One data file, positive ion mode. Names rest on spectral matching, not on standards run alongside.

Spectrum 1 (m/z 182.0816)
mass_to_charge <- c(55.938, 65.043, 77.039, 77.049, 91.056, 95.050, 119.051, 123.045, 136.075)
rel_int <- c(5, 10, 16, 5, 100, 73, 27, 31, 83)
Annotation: [M+H]+ of Tyrosine (C9H11NO3); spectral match. NC(Cc1ccc(O)cc1)C(=O)O. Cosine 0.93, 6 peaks. Retention time: 58 s.
Assigned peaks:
136.075 C8H10NO+ tyrosine immonium
123.045 C7H7O2+
119.051 C8H7O+
95.050 C6H7O+ from *c1ccc(O)cc1
91.056 C7H7+ benzyl/tropylium
77.039 C6H5+ phenyl

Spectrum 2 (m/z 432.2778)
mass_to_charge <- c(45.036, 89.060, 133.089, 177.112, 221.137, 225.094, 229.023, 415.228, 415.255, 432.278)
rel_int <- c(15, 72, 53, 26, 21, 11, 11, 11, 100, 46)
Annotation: The ion is C18H42NO10+. (p = 1.00). Retention time: 136 s.
Assigned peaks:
432.278 C18H42NO10+ (precursor)
415.255 C18H39O10+
221.137 C10H21O5+
177.112 C8H17O4+
89.060 C4H9O2+

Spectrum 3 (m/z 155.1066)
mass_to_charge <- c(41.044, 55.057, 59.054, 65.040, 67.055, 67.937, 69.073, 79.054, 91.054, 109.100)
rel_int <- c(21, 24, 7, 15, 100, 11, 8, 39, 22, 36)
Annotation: Likely formula C9H14O2 ([M+H]+, ion C9H15O2+). (p = 0.96). Retention time: 165 s.
Assigned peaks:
109.100 C8H13+
91.054 C7H7+
79.054 C6H7+
67.055 C5H7+
65.040 C5H5+

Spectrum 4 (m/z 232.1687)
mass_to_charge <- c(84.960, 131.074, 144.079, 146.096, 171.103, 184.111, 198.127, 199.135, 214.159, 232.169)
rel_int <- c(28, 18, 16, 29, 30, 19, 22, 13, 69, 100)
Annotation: Likely formula C15H21NO ([M+H]+, ion C15H22NO+). (p = 0.73). Retention time: 190 s.
Assigned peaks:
232.169 C15H22NO+ (precursor)
214.159 C15H20N+
198.127 C14H16N+
184.111 C13H14N+
146.096 C10H12N+
144.079 C10H10N+

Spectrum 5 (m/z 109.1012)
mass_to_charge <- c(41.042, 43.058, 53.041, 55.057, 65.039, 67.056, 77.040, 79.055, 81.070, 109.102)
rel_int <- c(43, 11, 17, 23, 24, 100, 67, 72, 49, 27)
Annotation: The ion is C8H13+. (p = 0.99). Retention time: 198 s.
Assigned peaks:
81.070 C6H9+
79.055 C6H7+
67.056 C5H7+
65.039 C5H5+

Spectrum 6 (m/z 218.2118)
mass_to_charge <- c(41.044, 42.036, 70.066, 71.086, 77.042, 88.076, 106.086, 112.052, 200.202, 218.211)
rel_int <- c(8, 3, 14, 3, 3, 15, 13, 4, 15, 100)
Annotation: The ion is C12H28NO2+. (p = 1.00). Retention time: 222 s.
Assigned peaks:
218.211 C12H28NO2+ (precursor)
200.202 C12H26NO+
71.086 C5H11+

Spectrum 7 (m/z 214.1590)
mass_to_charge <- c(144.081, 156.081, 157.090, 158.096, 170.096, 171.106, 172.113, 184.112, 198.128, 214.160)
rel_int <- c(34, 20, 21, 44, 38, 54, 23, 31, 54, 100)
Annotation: The ion is C15H20N+. (p = 1.00). Retention time: 235 s.
Assigned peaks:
214.160 C15H20N+ (precursor)
198.128 C14H16N+
184.112 C13H14N+
172.113 C12H14N+
170.096 C12H12N+
158.096 C11H12N+
156.081 C11H10N+
144.081 C10H10N+

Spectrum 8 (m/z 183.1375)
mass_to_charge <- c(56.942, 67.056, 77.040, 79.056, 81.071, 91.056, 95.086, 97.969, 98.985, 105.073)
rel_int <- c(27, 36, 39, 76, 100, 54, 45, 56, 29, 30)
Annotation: The ion is C11H19O2+. This ion alone may not settle the call. (p = 0.97). Retention time: 241 s.
Assigned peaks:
95.086 C7H11+
81.071 C6H9+
79.056 C6H7+
77.040 C6H5+
67.056 C5H7+

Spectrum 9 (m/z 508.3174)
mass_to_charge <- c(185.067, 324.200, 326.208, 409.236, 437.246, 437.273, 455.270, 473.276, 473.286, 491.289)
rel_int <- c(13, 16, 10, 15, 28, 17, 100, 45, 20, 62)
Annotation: The ion is C30H42N3O4+. This ion alone may not settle the call. (p = 0.94). Retention time: 243 s.
Assigned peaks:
491.289 C30H39N2O4+
473.276 C30H37N2O3+
455.270 C30H35N2O2+
409.236 C26H33O4+

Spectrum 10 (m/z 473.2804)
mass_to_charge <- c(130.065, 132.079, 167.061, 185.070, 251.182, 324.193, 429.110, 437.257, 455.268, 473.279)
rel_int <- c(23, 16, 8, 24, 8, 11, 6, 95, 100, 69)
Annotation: The ion is C30H37N2O3+. This ion alone may not settle the call. (p = 0.95). Retention time: 247 s.
Assigned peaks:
473.279 C30H37N2O3+ (precursor)
455.268 C30H35N2O2+
437.257 C30H33N2O+
324.193 C21H26NO2+
185.070 C11H9N2O+
167.061 C11H7N2+
132.079 C9H10N+
130.065 C9H8N+

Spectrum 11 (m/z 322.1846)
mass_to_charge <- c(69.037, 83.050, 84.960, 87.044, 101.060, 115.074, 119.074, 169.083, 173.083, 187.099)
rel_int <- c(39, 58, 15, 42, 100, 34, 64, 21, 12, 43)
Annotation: The ion is C14H28NO7+. (p = 1.00). Retention time: 251 s.
Assigned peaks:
115.074 C6H11O2+
101.060 C5H9O2+
87.044 C4H7O2+
83.050 C5H7O+

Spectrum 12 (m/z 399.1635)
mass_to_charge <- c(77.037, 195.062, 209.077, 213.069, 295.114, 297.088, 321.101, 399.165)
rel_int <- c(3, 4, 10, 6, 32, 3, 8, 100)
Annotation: Likely formula C17H28O9 ([M+Na]+, ion C17H28NaO9+). (p = 0.93). Retention time: 257 s.
Chance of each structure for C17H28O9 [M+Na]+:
COC(=O)CC(C)OC(=O)CC(C)OC(=O)CC(C)OC(=O)CC(C)O (in silico) 0.17
something else 0.83
Assigned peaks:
399.165 C17H28NaO9+ (precursor)
209.077 C9H14NaO4+
195.062 C8H12NaO4+

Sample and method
Source given for the study: unidentified soil organisms
Acquired on: TripleTOF 5600
Run details: material: soil; method: positive mode, TripleTOF 5600
Data set: Nitrogen deposition soil samples
Tags: untargeted soil metabolomics
Repository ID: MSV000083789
